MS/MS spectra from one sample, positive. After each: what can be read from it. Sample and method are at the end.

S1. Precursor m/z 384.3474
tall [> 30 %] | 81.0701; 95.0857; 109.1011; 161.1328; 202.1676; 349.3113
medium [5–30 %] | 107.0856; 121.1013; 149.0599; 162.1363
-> Best ion formula, uncertain: C23H46NO3+. tR 11.1 min.
Assigned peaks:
- m/z 81.0701 C6H9+
- m/z 95.0857 C7H11+
- m/z 107.0856 C8H11+
- m/z 109.1011 C8H13+
- m/z 161.1328 C12H17+
- m/z 349.3113 C23H41O2+ (H2O + NH3 lost)

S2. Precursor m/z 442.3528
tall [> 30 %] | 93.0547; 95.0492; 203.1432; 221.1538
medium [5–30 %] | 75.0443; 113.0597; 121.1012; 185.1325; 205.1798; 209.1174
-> C25H48NO5+; most likely C25H44O5 as [M+NH4]+. No structure assigned. tR 11.2 min.
Assigned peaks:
- m/z 75.0443 C3H7O2+
- m/z 93.0547 C3H9O3+
- m/z 95.0492 C6H7O+
- m/z 113.0597 C6H9O2+
- m/z 185.1325 C14H17+
- m/z 203.1432 C14H19O+
- m/z 205.1798 C11H25O3+
- m/z 209.1174 C12H17O3+
- m/z 221.1538 C14H21O2+

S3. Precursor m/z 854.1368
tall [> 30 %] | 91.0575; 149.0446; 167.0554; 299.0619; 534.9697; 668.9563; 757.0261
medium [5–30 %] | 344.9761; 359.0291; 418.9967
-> Not annotated. tR 11.2 min.

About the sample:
Source given for the study: environmental samples
Acquired on: Q Exactive
Study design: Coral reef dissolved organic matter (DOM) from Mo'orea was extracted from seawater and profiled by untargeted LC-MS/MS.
Material: seawater DOM (PPL extract)
Setting: coral reef, Mo'orea
Method: Q Exactive LC-MS/MS, PPL extract
Project: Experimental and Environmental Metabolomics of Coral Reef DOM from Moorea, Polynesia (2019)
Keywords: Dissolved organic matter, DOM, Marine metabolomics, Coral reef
